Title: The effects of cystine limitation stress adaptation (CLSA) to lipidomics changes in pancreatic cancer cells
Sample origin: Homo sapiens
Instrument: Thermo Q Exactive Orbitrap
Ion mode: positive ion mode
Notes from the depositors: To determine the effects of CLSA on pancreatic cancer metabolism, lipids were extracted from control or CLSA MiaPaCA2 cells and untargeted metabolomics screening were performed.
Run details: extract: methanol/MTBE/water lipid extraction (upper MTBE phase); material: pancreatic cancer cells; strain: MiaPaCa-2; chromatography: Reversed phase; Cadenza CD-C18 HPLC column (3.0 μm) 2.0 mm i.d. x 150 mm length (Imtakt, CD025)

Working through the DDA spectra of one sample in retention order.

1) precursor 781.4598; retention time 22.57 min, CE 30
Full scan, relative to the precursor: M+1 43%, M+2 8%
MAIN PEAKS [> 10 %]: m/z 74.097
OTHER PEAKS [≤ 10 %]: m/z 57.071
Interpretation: Unassigned.

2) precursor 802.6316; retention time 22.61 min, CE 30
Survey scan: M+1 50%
MAIN PEAKS [> 10 %]: m/z 184.073 [C5H15NO4P+]
OTHER PEAKS [≤ 10 %]: m/z 86.097 [C5H12N+]
Interpretation: [M+H]+ of PC 37:1, C45H88NO8P (rule-based lipid annotation).

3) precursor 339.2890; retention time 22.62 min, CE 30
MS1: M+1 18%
MAIN PEAKS [> 10 %]: m/z 57.071 [C4H9+], 67.055 [C5H7+], 69.071 [C5H9+], 81.071 [C6H9+], 83.086 [C6H11+], 95.086 [C7H11+], 97.102 [C7H13+], 109.102 [C8H13+], 121.102 [C9H13+], 339.290 [C21H39O3+ precursor]
Interpretation: The ion is C21H39O3+. Class: Glycerolipids. May be an in-source fragment. Confidence 1.00.

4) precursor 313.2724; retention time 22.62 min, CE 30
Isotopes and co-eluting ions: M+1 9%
MAIN PEAKS [> 10 %]: m/z 57.034 [C3H5O+], 57.071 [C4H9+], 71.086 [C5H11+], 81.071 [C6H9+], 83.086 [C6H11+], 85.102 [C6H13+], 91.055 [C7H7+], 95.086 [C7H11+], 109.102 [C8H13+], 313.274 [C19H37O3+ precursor]
Interpretation: [M+H-H2O]+ of MG 16:0, C19H38O4. Confidence 0.91.

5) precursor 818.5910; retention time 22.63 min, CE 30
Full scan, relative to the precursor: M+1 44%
MAIN PEAKS [> 10 %]: m/z 57.071 [C4H9+], 69.071 [C5H9+], 71.086 [C5H11+], 81.071 [C6H9+], 83.086 [C6H11+], 85.102 [C6H13+], 95.086 [C7H11+], 97.102 [C7H13+], 109.102 [C8H13+], 633.582 [C41H77O4+ (C3H8NO6P lost)]
Interpretation: Fragments are those of a phosphatidylserine. Mass fits PS 38:1, C44H84NO10P, as [M+H]+.

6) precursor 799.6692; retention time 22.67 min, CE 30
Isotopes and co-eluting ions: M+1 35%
MAIN PEAKS [> 10 %]: m/z 184.073 [C5H15NO4P+]
OTHER PEAKS [≤ 10 %]: m/z 86.097 [C5H12N+], 125.000
Interpretation: sphingomyelin; SM 41:2;O2; C46H91N2O6P; [M+H]+.

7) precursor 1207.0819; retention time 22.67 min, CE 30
MAIN PEAKS [> 10 %]: m/z 95.086 [C7H11+], 313.274 [C19H37O3+], 314.277, 339.289 [C21H39O3+], 340.293, 577.519, 578.523
OTHER PEAKS [≤ 10 %]: m/z 97.102 [C7H13+], 109.102 [C8H13+], 239.237 [C16H31O+]
Interpretation: Tentative composition C74H144NO10+.

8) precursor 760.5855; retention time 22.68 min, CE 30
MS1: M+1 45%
MAIN PEAKS [> 10 %]: m/z 184.074 [C5H15NO4P+], 619.567 [C40H75O4+ (C2H8NO4P lost)]
OTHER PEAKS [≤ 10 %]: m/z 57.071 [C4H9+], 69.071 [C5H9+], 81.071 [C6H9+], 83.086 [C6H11+], 86.097 [C5H12N+], 95.086 [C7H11+], 97.102 [C7H13+], 109.102 [C8H13+]
Interpretation: The ion is C42H83NO8P+. Class: Glycerophospholipids. Confidence 0.99.

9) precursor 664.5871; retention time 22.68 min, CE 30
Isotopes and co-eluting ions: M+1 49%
MAIN PEAKS [> 10 %]: m/z 67.055 [C5H7+], 69.071 [C5H9+], 81.071 [C6H9+], 83.086 [C6H11+], 95.086 [C7H11+], 97.102 [C7H13+], 109.102 [C8H13+], 121.101 [C9H13+], 339.289 [C21H39O3+], 365.305 [C23H41O3+]
Interpretation: The ion is C41H78NO5+. Class: Glycerolipids. Confidence 0.97.

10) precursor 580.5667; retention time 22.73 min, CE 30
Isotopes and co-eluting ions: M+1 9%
MAIN PEAKS [> 10 %]: m/z 57.071 [C4H9+], 71.086 [C5H11+], 81.071 [C6H9+], 85.102 [C6H13+], 88.113 [C5H14N+], 95.086 [C7H11+], 102.128 [C6H16N+], 250.253 [C17H32N+], 264.269 [C18H34N+], 278.284 [C19H36N+]
Interpretation: Lipid: Cer 37:1;O2 (C37H73NO3, [M+H]+). Only the total of carbons and double bonds is known.

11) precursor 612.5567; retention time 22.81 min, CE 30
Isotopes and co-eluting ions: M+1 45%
MAIN PEAKS [> 10 %]: m/z 57.070 [C4H9+], 71.086 [C5H11+], 81.071 [C6H9+], 83.086 [C6H11+], 95.086 [C7H11+], 311.258 [C19H35O3+], 313.274 [C19H37O3+], 339.289 [C21H39O3+], 341.305 [C21H41O3+], 577.520 [C37H69O4+ (H2O + NH3 lost)]
Interpretation: Fragments are those of a diacylglycerol. Mass fits DG 34:1, C37H70O5, as [M+NH4]+.

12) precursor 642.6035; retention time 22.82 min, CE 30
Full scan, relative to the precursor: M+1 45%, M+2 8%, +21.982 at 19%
MAIN PEAKS [> 10 %]: m/z 74.097
OTHER PEAKS [≤ 10 %]: m/z 57.071 [C4H9+]
Interpretation: The ion is C39H80NO5+. Confidence 0.94.

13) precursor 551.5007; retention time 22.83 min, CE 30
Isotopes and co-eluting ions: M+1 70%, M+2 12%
MAIN PEAKS [> 10 %]: m/z 57.071 [C4H9+], 67.055 [C5H7+], 69.071 [C5H9+], 71.086 [C5H11+], 81.071 [C6H9+], 83.086 [C6H11+], 85.102 [C6H13+], 95.086 [C7H11+], 97.102 [C7H13+], 109.102 [C8H13+]
Interpretation: The ion is C35H67O4+. Class: Glycerolipids. Confidence 1.00.

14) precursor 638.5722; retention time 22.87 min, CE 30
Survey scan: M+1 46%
MAIN PEAKS [> 10 %]: m/z 57.071 [C4H9+], 71.086 [C5H11+], 81.071 [C6H9+], 83.086 [C6H11+], 95.086 [C7H11+], 97.102 [C7H13+], 109.102 [C8H13+], 313.274 [C19H37O3+], 339.289 [C21H39O3+], 365.305 [C23H41O3+]
Interpretation: The ion is C39H76NO5+. Class: Glycerolipids. Confidence 1.00.

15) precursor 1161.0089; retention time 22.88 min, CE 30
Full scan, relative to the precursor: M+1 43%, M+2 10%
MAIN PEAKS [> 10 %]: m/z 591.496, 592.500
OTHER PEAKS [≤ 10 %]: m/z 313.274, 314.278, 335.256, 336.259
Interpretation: No confident match or formula.

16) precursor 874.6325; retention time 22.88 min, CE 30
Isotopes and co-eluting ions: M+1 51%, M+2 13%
MAIN PEAKS [> 10 %]: m/z 67.055 [C5H7+], 69.071 [C5H9+], 79.055 [C6H7+], 81.071 [C6H9+], 83.086 [C6H11+], 91.055 [C7H7+], 93.070 [C7H9+], 95.086 [C7H11+], 97.102 [C7H13+], 733.614 [C49H81O4+ (C2H8NO4P lost)]
Interpretation: The ion is C51H89NO8P+. Class: Glycerophospholipids. Confidence 0.97.

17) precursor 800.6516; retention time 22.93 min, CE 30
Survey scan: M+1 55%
MAIN PEAKS [> 10 %]: m/z 184.073 [C5H15NO4P+]
OTHER PEAKS [≤ 10 %]: m/z 86.097 [C5H12N+], 125.000
Interpretation: Lipid: PC O-38:2 (C46H90NO7P, [M+H]+). Sum composition; the individual chains are not resolved.

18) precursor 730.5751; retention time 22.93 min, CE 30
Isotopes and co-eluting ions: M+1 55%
MAIN PEAKS [> 10 %]: m/z 57.071 [C4H9+], 69.071 [C5H9+], 81.071 [C6H9+], 83.086 [C6H11+], 95.086 [C7H11+], 97.102 [C7H13+], 109.102 [C8H13+], 121.101 [C9H13+], 364.261 [C18H39NO4P+], 367.321 [C23H43O3+]
Interpretation: The ion is C41H81NO7P+. Class: Glycerophospholipids. Confidence 1.00.

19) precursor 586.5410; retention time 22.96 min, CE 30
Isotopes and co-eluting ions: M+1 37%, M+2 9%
MAIN PEAKS [> 10 %]: m/z 57.071 [C4H9+], 71.086 [C5H11+], 81.071 [C6H9+], 83.086 [C6H11+], 85.102 [C6H13+], 95.086 [C7H11+], 109.102 [C8H13+], 313.274 [C19H37O3+], 551.504 [C35H67O4+ (H2O + NH3 lost)]
OTHER PEAKS [≤ 10 %]: m/z 239.237 [C16H31O+]
Interpretation: [M+NH4]+ of DG 16:0_16:0, C35H68O5 (rule-based lipid annotation). The spectrum gives chain length, not branching or attachment site.

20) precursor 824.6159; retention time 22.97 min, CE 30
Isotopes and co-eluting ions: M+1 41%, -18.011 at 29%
MAIN PEAKS [> 10 %]: m/z 184.074 [C5H15NO4P+]
OTHER PEAKS [≤ 10 %]: m/z 67.055 [C5H7+], 71.086 [C5H11+], 81.071 [C6H9+], 85.102 [C6H13+], 86.097 [C5H12N+], 95.086 [C7H11+], 97.102, 109.102 [C8H13+], 683.598 [C45H79O4+ (C2H8NO4P lost)]
Interpretation: The ion is C47H87NO8P+. Class: Glycerophospholipids. Confidence 0.99.

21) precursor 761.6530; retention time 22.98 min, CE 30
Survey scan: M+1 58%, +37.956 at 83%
MAIN PEAKS [> 10 %]: m/z 184.074 [C5H15NO4P+]
OTHER PEAKS [≤ 10 %]: m/z 86.097 [C5H12N+], 185.077, 620.570
Interpretation: sphingomyelin; SM 38:0;O2; C43H89N2O6P; [M+H]+.

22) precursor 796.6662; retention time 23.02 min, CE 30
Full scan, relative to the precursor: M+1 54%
MAIN PEAKS [> 10 %]: m/z 57.071 [C4H9+], 71.086 [C5H11+], 85.102 [C6H13+], 86.097, 146.982, 184.073, 250.253 [C17H32N+], 252.269 [C17H34N+], 264.269 [C18H34N+], 282.279 [C18H36NO+]
Interpretation: Head-group and chain ions give hexosylceramide: HexCer 18:1;O2/23:1, C47H89NO8, [M+H]+.

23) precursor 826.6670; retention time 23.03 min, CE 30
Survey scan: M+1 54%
MAIN PEAKS [> 10 %]: m/z 184.074 [C5H15NO4P+]
OTHER PEAKS [≤ 10 %]: m/z 86.097 [C5H12N+], 185.077
Interpretation: Lipid: PC O-40:3 (C48H92NO7P, [M+H]+).

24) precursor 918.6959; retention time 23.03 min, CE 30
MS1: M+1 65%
MAIN PEAKS [> 10 %]: m/z 184.074 [C5H15NO4P+]
OTHER PEAKS [≤ 10 %]: m/z 86.097 [C5H12N+], 125.000
Interpretation: Likely formula C54H96NO8P ([M+H]+, ion C54H97NO8P+). Class: Glycerophospholipids. Confidence 1.00.

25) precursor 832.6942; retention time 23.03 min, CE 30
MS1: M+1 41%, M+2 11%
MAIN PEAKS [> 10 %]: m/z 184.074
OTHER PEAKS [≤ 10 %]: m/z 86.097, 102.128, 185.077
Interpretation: Unassigned.

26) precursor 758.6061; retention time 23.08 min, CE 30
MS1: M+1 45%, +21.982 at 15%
MAIN PEAKS [> 10 %]: m/z 55.055 [C4H7+], 57.034 [C3H5O+], 57.071 [C4H9+], 69.071 [C5H9+], 71.086 [C5H11+], 83.086 [C6H11+], 85.102 [C6H13+], 97.102 [C7H13+], 111.117 [C8H15+], 184.073 [C5H15NO4P+]
Interpretation: The ion is C43H85NO7P+. Class: Glycerophospholipids. Confidence 0.92.

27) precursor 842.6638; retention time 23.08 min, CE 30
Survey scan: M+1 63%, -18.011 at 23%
MAIN PEAKS [> 10 %]: m/z 184.073 [C5H15NO4P+]
OTHER PEAKS [≤ 10 %]: m/z 86.097 [C5H12N+], 125.000
Interpretation: Level 3: PC 40:2 | C48H92NO8P | [M+H]+.

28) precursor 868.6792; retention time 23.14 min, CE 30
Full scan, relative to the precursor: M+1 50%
MAIN PEAKS [> 10 %]: m/z 184.073 [C5H15NO4P+]
OTHER PEAKS [≤ 10 %]: m/z 86.097 [C5H12N+]
Interpretation: Likely formula C50H94NO8P ([M+H]+, ion C50H95NO8P+). Class: Glycerophospholipids. Confidence 0.92.

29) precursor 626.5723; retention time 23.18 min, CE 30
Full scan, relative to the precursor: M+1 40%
MAIN PEAKS [> 10 %]: m/z 57.071 [C4H9+], 83.086 [C6H11+], 95.086 [C7H11+], 97.102 [C7H13+], 102.128, 109.102 [C8H13+], 313.274 [C19H37O3+], 327.289 [C20H39O3+], 339.289 [C21H39O3+], 591.536 [C38H71O4+ (H2O + NH3 lost)]
Interpretation: The ion is C38H76NO5+. Class: Glycerolipids. Confidence 1.00.

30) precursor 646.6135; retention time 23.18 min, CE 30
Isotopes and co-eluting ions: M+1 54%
MAIN PEAKS [> 10 %]: m/z 250.253 [C17H32N+], 262.253 [C18H32N+], 280.264 [C18H34NO+]
OTHER PEAKS [≤ 10 %]: m/z 81.071, 95.086, 102.128 [C6H16N+], 389.304
Interpretation: Likely formula C42H79NO3 ([M+H]+, ion C42H80NO3+). Class: Fatty Acyls. Confidence 0.95.

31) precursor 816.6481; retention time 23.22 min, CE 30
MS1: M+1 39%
MAIN PEAKS [> 10 %]: m/z 184.074 [C5H15NO4P+]
OTHER PEAKS [≤ 10 %]: m/z 86.097 [C5H12N+]
Interpretation: Likely formula C46H90NO8P ([M+H]+, ion C46H91NO8P+). Class: Glycerophospholipids. Confidence 1.00.

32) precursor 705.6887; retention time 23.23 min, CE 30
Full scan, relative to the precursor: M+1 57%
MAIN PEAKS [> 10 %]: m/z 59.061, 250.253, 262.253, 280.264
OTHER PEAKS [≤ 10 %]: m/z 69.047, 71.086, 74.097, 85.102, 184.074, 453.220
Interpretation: Not annotated.

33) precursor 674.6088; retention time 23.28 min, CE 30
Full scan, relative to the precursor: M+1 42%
MAIN PEAKS [> 10 %]: m/z 57.071 [C4H9+], 69.071 [C5H9+], 81.071 [C6H9+], 83.086 [C6H11+], 93.070 [C7H9+], 95.086 [C7H11+], 97.102 [C7H13+], 102.128, 133.101 [C10H13+], 315.269 [C22H35O+]
Interpretation: The ion is C43H80NO4+. Class: Glycerolipids. Confidence 0.96.

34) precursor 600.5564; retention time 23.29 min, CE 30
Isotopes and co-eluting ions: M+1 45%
MAIN PEAKS [> 10 %]: m/z 57.071 [C4H9+], 71.086 [C5H11+], 83.086 [C6H11+], 85.102 [C6H13+], 95.086 [C7H11+], 102.128, 109.102 [C8H13+], 313.274 [C19H37O3+], 327.290 [C20H39O3+], 565.520 [C36H69O4+ (H2O + NH3 lost)]
Interpretation: The ion is C36H74NO5+. Class: Glycerolipids. Confidence 1.00.

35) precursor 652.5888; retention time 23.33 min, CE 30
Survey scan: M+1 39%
MAIN PEAKS [> 10 %]: m/z 69.071 [C5H9+], 81.071 [C6H9+], 83.086 [C6H11+], 95.086 [C7H11+], 97.102 [C7H13+], 102.128, 109.101 [C8H13+], 121.101 [C9H13+], 339.289 [C21H39O3+], 353.305 [C22H41O3+]
Interpretation: The ion is C40H78NO5+. Class: Glycerolipids. Confidence 1.00.

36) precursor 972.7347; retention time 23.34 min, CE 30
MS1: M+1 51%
MAIN PEAKS [> 10 %]: m/z 252.269 [C17H34N+], 264.269 [C18H34N+], 282.279 [C18H36NO+]
OTHER PEAKS [≤ 10 %]: m/z 630.618
Interpretation: Likely formula C54H101NO13 ([M+H]+, ion C54H102NO13+). Class: Sphingolipids. Confidence 0.97.

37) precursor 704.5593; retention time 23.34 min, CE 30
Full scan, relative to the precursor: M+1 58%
MAIN PEAKS [> 10 %]: m/z 57.071 [C4H9+], 59.061, 71.086 [C5H11+], 74.097 [C4H12N+], 81.071 [C6H9+], 85.102 [C6H13+], 95.086 [C7H11+], 294.315 [C20H40N+], 313.274 [C19H37O3+], 392.292 [C20H43NO4P+]
Interpretation: [M+H]+ of PE O-34:1, C39H78NO7P. Confidence 0.95.

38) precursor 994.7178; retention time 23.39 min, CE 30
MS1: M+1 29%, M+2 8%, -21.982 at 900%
MAIN PEAKS [> 10 %]: m/z 994.717 [C54H101NNaO13+ precursor]
OTHER PEAKS [≤ 10 %]: m/z 102.128 [C6H16N+], 347.096 [C12H20NaO10+], 365.105, 832.662 [C48H91NNaO8+ (C6H10O5 lost)]
Interpretation: Likely formula C54H101NO13 ([M+Na]+, ion C54H101NNaO13+). Class: Sphingolipids. Confidence 0.95.
